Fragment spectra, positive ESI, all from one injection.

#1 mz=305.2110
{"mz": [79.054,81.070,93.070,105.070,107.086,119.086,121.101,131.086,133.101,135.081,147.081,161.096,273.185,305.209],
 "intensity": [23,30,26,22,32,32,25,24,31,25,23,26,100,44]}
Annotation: The ion is C19H29O3+. Retention 704 s.
Candidates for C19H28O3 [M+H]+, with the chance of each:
  CCC=CC=C1C(=O)C=CC1CCCCCCCC(=O)OC (0.24)
  other (0.76)

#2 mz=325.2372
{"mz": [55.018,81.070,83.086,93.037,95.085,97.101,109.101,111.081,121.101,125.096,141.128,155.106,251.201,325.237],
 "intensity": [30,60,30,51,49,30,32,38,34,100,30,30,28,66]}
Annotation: The ion is C19H33O4+. Retention 706 s.

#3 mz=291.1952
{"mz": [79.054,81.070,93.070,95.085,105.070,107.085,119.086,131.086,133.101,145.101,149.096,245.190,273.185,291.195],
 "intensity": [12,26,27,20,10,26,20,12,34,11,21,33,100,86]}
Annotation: Peaks explained: 273.185 C18H25O2+, 133.101 C10H13+. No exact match. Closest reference: FA 18:2;O3 ([M+H-2H2O]+ 293.2111), shifted by -2.0157 (-H2). Ion formula C18H27O3+. The scaffold is a hypothesis. Retention 710 s.

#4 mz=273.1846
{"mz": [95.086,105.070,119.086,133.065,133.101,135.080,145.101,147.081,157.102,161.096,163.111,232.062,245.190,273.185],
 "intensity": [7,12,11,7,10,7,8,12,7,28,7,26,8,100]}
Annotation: Peaks explained: 161.096 C11H13O+, 147.081 C10H11O+. The ion is C18H25O2+. Retention 711 s.

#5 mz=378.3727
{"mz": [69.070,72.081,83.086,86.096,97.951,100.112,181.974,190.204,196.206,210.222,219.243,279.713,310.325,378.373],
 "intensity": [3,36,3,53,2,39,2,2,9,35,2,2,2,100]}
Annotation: Assigned ions: 100.112 C6H14N+, 86.096 C5H12N+, 72.081 C4H10N+. Ion formula probably C25H48NO+. Retention 713 s.

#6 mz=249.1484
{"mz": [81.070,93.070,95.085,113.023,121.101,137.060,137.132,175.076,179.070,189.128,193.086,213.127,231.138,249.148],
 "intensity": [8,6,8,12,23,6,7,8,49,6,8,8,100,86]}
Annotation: Likely formula C15H20O3 ([M+H]+, ion C15H21O3+). Retention 716 s.

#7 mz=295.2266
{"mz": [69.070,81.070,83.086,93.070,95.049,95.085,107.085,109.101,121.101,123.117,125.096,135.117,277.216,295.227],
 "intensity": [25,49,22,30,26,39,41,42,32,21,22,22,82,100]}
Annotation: The ion is C18H31O3+. Retention 716 s.

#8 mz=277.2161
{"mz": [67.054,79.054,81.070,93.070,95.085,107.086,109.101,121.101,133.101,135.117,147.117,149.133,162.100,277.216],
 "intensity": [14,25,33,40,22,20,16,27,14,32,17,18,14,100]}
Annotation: The ion is C18H29O2+. Retention 716 s.

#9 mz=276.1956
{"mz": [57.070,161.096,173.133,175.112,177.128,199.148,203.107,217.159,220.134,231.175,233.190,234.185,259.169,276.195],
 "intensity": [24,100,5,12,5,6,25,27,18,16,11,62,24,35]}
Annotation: The ion is C17H26NO2+. Retention 719 s.

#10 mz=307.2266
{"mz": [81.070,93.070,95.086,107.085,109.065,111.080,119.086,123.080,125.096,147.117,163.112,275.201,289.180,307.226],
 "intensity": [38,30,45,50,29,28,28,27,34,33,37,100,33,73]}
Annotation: Assigned ions: 275.201 C18H27O2+, 107.085 C8H11+. The ion is C19H31O3+. Retention 719 s.

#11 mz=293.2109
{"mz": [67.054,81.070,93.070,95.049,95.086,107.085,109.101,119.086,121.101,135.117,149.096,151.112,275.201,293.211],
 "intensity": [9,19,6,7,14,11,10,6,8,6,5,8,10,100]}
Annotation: The ion is C18H29O3+. Likely class: Fatty Acyls. Retention 722 s.

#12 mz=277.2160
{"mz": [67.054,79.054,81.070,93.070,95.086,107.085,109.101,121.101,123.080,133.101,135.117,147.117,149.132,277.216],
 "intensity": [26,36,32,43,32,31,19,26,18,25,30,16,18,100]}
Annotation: The ion is C18H29O2+. Retention 723 s.

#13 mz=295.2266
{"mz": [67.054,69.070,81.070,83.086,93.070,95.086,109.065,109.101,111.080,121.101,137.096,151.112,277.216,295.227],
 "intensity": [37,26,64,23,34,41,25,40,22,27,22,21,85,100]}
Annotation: The ion is C18H31O3+. Retention 723 s.

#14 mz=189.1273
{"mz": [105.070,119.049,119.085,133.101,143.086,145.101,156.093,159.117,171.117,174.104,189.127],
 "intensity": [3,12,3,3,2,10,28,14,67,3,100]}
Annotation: Fragments: 171.117 C13H15+, 159.117 C12H15+. The ion is C13H17O+. Retention 724 s.

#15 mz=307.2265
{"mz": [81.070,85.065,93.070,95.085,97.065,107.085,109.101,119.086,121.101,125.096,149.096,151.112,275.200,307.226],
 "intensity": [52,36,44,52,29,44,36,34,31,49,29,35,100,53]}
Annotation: The ion is C19H31O3+. Retention 726 s.
Candidates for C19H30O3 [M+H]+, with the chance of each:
  CCC=CCC1C(=O)C=CC1CCCCCCCC(=O)OC (0.10)
  other (0.90)

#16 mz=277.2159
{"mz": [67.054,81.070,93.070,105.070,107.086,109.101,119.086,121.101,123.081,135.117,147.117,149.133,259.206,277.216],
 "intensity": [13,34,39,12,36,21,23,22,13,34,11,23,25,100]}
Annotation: Peaks explained: 135.117 C10H15+, 107.086 C8H11+, 93.070 C7H9+, 81.070 C6H9+. The ion is C18H29O2+. Retention 730 s.

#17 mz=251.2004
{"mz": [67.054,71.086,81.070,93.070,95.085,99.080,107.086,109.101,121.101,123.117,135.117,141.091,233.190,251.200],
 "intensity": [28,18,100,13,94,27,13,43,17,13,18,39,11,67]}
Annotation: Fragments: 141.091 C8H13O2+, 109.101 C8H13+, 95.085 C7H11+, 81.070 C6H9+. The ion is C16H27O2+. Retention 732 s.

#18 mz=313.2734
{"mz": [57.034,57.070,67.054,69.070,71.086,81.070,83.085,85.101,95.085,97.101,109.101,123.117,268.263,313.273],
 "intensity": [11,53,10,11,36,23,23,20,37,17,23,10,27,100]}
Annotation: Peaks explained: 95.085 C7H11+, 57.070 C4H9+. The ion is C19H37O3+. Retention 733 s.

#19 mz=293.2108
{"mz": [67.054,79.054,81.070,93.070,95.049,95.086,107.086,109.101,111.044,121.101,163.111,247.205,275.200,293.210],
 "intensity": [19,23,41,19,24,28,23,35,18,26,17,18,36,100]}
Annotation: The ion is C18H29O3+. Likely class: Fatty Acyls. Possibly formed in the source. Retention 735 s.

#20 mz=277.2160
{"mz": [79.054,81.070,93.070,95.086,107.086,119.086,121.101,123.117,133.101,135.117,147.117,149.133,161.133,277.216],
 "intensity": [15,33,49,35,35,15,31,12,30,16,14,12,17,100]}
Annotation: The ion is C18H29O2+. Likely class: Fatty Acyls. Retention 736 s.

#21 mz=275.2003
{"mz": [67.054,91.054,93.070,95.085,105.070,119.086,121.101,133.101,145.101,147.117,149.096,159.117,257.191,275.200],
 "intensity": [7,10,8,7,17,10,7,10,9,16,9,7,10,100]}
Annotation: The ion is C18H27O2+. Likely class: Fatty Acyls. Retention 736 s.

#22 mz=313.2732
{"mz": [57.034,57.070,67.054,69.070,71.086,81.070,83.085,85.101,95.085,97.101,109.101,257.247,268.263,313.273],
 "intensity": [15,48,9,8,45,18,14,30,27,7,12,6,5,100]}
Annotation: Fragments: 95.085 C7H11+, 85.101 C6H13+, 71.086 C5H11+, 57.070 C4H9+. The ion is C19H37O3+. Likely class: Glycerolipids. Retention 739 s.

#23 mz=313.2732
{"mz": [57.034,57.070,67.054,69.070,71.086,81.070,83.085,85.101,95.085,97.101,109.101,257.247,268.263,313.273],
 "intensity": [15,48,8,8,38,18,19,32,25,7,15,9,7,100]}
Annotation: The ion is C19H37O3+. Likely class: Glycerolipids. Retention 745 s.

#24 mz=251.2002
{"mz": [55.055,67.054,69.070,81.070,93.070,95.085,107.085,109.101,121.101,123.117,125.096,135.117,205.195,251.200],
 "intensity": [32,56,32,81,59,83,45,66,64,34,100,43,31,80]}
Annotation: The ion is C16H27O2+. Retention 745 s.

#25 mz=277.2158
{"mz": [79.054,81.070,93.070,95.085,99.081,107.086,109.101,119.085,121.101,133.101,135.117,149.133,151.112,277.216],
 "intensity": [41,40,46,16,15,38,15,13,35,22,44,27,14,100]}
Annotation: Fragments: 135.117 C10H15+, 93.070 C7H9+, 81.070 C6H9+, 79.054 C6H7+. The ion is C18H29O2+. Retention 746 s.

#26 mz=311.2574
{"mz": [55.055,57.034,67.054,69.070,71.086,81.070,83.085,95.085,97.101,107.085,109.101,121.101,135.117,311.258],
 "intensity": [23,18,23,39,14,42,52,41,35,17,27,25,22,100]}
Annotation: Fragment formulas: 83.085 C6H11+, 81.070 C6H9+. The ion is C19H35O3+. Likely class: Glycerolipids. Retention 749 s.

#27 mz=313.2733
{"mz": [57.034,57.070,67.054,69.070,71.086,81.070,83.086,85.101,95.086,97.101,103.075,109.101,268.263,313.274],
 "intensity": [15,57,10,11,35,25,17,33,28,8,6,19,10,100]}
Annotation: Peaks explained: 85.101 C6H13+, 71.086 C5H11+, 57.070 C4H9+. The ion is C19H37O3+. Likely class: Glycerolipids. Retention 750 s.

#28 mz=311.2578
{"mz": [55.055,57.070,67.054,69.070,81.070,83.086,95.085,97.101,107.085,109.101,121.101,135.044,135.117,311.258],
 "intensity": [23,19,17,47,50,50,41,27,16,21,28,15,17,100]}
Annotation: The ion is C19H35O3+. Likely class: Glycerolipids. Retention 755 s.

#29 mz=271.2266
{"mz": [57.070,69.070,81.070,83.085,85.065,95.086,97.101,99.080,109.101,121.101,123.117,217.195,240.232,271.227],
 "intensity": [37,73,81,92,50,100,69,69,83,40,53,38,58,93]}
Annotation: Main product ions: 109.101 C8H13+, 95.086 C7H11+, 83.085 C6H11+. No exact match. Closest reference: FA 18:2;O ([M+H]+ 297.2424), shifted by -26.0157 (-C2H2). Likely C16H30O3, observed as [M+H]+. Probably C2H2 fewer; the site is not known. The link is tentative. Retention 757 s.

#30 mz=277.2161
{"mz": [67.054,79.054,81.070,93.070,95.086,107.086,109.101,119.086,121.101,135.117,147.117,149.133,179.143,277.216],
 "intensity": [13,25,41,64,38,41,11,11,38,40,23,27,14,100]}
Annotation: Peaks explained: 135.117 C10H15+, 121.101 C9H13+, 107.086 C8H11+, 95.086 C7H11+, 93.070 C7H9+, 81.070 C6H9+. The ion is C18H29O2+. Retention 759 s.

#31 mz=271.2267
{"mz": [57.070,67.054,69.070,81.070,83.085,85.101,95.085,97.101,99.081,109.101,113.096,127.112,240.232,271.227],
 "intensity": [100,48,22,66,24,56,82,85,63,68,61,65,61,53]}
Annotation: Main product ions: 127.112 C8H15O+, 109.101 C8H13+, 97.101 C7H13+, 95.085 C7H11+, 81.070 C6H9+, 57.070 C4H9+. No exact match. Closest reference: 9,10-Dihydroxystearic acid, CCCCCCCCC(O)C(O)CCCCCCCC(=O)O ([M+H-H2O]+ 299.2581), shifted by -28.0313 (-C2H4). Ion formula C16H31O3+. The scaffold is a hypothesis. Retention 762 s.

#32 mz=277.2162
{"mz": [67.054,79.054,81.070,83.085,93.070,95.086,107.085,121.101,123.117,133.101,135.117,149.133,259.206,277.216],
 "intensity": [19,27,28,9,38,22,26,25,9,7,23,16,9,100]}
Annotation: The ion is C18H29O2+. Retention 765 s.

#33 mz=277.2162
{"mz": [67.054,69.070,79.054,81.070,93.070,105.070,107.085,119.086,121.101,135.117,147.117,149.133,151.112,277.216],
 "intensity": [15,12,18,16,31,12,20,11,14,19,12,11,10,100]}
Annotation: Peaks explained: 107.085 C8H11+, 93.070 C7H9+. The ion is C18H29O2+. Retention 771 s.

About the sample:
Listed for the study as a whole: Synechococcus, environmental samples
Instrument: Q Exactive
Preparation in this study: Positive mode LC-MS/MS on a Q Exactive; marine dissolved organic matter and algal extracts.
Method: positive mode MS/MS, Q Exactive
Dataset: DOM Interlab-LCMS 2021 - lab22
Repository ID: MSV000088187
